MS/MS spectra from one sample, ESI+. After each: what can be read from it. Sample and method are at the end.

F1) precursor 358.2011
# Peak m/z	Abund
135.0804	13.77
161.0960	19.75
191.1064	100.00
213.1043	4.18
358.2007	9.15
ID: Bisphenol A diglycidyl ether, CC(C)(c1ccc(OCC2CO2)cc1)c1ccc(OCC2CO2)cc1; C21H24O4, [M+NH4]+. No standard was run. Likely class: Benzene and substituted derivatives. It comes off at 4.7 min.
Peak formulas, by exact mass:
  m/z 358.2007 C21H28NO4+ precursor
  m/z 191.1064 C12H15O2+ (C9H13NO2 lost)
  m/z 161.0960 C11H13O+ (C10H15NO3 lost)
  m/z 135.0804 C9H11O+
Chance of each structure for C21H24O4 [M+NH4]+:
  Bisphenol A diglycidyl ether, CC(C)(c1ccc(OCC2CO2)cc1)c1ccc(OCC2CO2)cc1, p=0.90
  none of these, p=0.10

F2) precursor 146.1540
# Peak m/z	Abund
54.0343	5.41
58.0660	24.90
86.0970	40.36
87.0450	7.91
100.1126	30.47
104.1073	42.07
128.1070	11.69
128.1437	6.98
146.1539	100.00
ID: Ion C8H20NO+, likely [M+H]+ of C8H19NO; structure open. Likely class: Organonitrogen compounds. It comes off at 4.7 min.
Peak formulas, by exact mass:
  m/z 146.1539 C8H20NO+ precursor
  m/z 128.1437 C8H18N+ (H2O lost)
  m/z 104.1073 C5H14NO+ (C3H6 lost)
  m/z 100.1126 C6H14N+ (C2H6O lost)
  m/z 86.0970 C5H12N+ (C3H8O lost)
  m/z 58.0660 C3H8N+ (C5H12O lost)
Chance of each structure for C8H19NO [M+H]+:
  N-ethyl-N-propylpropan-1-amine oxide, CCC[N+]([O-])(CC)CCC, p=0.31
  CCCC[N+](C)([O-])CCC (in silico), p=0.06
  none of these, p=0.63

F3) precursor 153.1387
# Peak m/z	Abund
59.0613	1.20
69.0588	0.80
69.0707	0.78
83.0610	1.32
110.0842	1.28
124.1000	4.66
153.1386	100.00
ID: Best ion formula, uncertain: C9H17N2+. It comes off at 4.7 min.
Peak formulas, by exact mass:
  m/z 153.1386 C9H17N2+ precursor
  m/z 83.0610 C4H7N2+ (C5H10 lost)
  m/z 69.0707 C5H9+ (C4H8N2 lost)
  m/z 59.0613 C2H7N2+ (C7H10 lost)

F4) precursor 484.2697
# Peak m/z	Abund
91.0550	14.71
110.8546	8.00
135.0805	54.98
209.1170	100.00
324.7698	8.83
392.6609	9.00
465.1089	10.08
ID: Ion C28H38NO6+, likely [M+NH4]+ of C28H34O6; structure open. Likely class: Benzene and substituted derivatives. It comes off at 4.8 min.
Peak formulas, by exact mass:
  m/z 209.1170 C12H17O3+
  m/z 135.0805 C9H11O+
  m/z 91.0550 C7H7+
Chance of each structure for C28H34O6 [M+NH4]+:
  CC(C)(c1ccc(OCC(O)CO)cc1)c1ccc(OCC(O)COCc2ccccc2)cc1 (in silico), p=0.22
  none of these, p=0.78

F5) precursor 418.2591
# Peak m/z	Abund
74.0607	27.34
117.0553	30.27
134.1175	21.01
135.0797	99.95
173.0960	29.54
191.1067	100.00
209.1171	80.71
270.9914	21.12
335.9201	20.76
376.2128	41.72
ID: Composition C24H36NO5+; not identified further. Likely class: Benzene and substituted derivatives. It comes off at 4.8 min.
Peak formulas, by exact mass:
  m/z 376.2128 C21H30NO5+ (C3H6 lost)
  m/z 209.1171 C12H17O3+
  m/z 191.1067 C12H15O2+
  m/z 173.0960 C12H13O+
  m/z 135.0797 C9H11O+
  m/z 117.0553 C5H9O3+

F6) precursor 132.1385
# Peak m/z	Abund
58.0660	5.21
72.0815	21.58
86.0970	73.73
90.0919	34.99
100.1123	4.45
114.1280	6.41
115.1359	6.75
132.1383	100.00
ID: Composition C7H18NO+; not identified further. Likely class: Organonitrogen compounds. It comes off at 4.8 min.
Peak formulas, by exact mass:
  m/z 132.1383 C7H18NO+ precursor
  m/z 114.1280 C7H16N+ (H2O lost)
  m/z 100.1123 C6H14N+ (CH4O lost)
  m/z 90.0919 C4H12NO+ (C3H6 lost)
  m/z 86.0970 C5H12N+ (C2H6O lost)
  m/z 72.0815 C4H10N+ (C3H8O lost)
  m/z 58.0660 C3H8N+ (C4H10O lost)

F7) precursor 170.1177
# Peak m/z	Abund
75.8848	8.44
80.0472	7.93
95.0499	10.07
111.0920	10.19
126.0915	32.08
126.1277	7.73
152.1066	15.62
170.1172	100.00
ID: Composition C9H16NO2+; not identified further. It comes off at 4.8 min.
Peak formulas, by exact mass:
  m/z 170.1172 C9H16NO2+ precursor
  m/z 152.1066 C9H14NO+ (H2O lost)
  m/z 126.1277 C8H16N+ (CO2 lost)
  m/z 126.0915 C7H12NO+ (C2H4O lost)
  m/z 95.0499 C6H7O+ (C3H9NO lost)

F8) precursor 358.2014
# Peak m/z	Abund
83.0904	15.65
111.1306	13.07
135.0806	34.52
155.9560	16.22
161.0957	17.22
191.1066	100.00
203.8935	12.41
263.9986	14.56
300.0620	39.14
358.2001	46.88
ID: [M+NH4]+ of C21H24O4: Bisphenol A diglycidyl ether, CC(C)(c1ccc(OCC2CO2)cc1)c1ccc(OCC2CO2)cc1, or an isomer much like it. Likely class: Benzene and substituted derivatives. It comes off at 4.8 min.
Peak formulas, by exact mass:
  m/z 358.2001 C21H28NO4+ precursor
  m/z 191.1066 C12H15O2+ (C9H13NO2 lost)
  m/z 161.0957 C11H13O+ (C10H15NO3 lost)
  m/z 135.0806 C9H11O+
Chance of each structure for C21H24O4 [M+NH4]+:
  Bisphenol A diglycidyl ether, CC(C)(c1ccc(OCC2CO2)cc1)c1ccc(OCC2CO2)cc1, p=0.45
  none of these, p=0.55

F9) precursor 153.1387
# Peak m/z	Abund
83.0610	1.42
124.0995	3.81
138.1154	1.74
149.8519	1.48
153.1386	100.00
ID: Composition C9H17N2+; not identified further. It comes off at 4.9 min.
Peak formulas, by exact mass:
  m/z 153.1386 C9H17N2+ precursor
  m/z 83.0610 C4H7N2+ (C5H10 lost)

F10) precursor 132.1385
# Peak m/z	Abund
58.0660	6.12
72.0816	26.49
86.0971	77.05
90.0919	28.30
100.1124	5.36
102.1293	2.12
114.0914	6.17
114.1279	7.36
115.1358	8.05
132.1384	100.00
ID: Composition C7H18NO+; not identified further. Likely class: Organonitrogen compounds. It comes off at 5.0 min.
Peak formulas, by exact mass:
  m/z 132.1384 C7H18NO+ precursor
  m/z 114.1279 C7H16N+ (H2O lost)
  m/z 100.1124 C6H14N+ (CH4O lost)
  m/z 90.0919 C4H12NO+ (C3H6 lost)
  m/z 86.0971 C5H12N+ (C2H6O lost)
  m/z 72.0816 C4H10N+ (C3H8O lost)
  m/z 58.0660 C3H8N+ (C4H10O lost)

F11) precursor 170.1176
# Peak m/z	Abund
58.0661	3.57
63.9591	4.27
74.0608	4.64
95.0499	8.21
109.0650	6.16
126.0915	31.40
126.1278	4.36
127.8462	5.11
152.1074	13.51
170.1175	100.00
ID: Composition C9H16NO2+; not identified further. It comes off at 5.0 min.
Peak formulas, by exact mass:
  m/z 170.1175 C9H16NO2+ precursor
  m/z 152.1074 C9H14NO+ (H2O lost)
  m/z 126.1278 C8H16N+ (CO2 lost)
  m/z 126.0915 C7H12NO+ (C2H4O lost)
  m/z 109.0650 C7H9O+ (C2H7NO lost)
  m/z 95.0499 C6H7O+ (C3H9NO lost)
  m/z 74.0608 C3H8NO+ (C6H8O lost)
  m/z 58.0661 C3H8N+ (C6H8O2 lost)

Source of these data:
Organism: Homo sapiens
Mass spectrometer: Thermo Scientific Q Exactive Orbitrap
Study design: Phase I dose-escalation trial of intracerebroventricular transplantation of allogeneic neural stem cells in patients with secondary progressive multiple sclerosis. CSF was profiled by metabolomics and lipidomics at run-in and at follow-up times after transplantation to see time and dose responses.
Method: lipidomics positive mode
Treatment: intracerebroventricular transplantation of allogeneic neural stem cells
Material: cerebrospinal fluid
Time: run-in start (before transplantation)
Clinical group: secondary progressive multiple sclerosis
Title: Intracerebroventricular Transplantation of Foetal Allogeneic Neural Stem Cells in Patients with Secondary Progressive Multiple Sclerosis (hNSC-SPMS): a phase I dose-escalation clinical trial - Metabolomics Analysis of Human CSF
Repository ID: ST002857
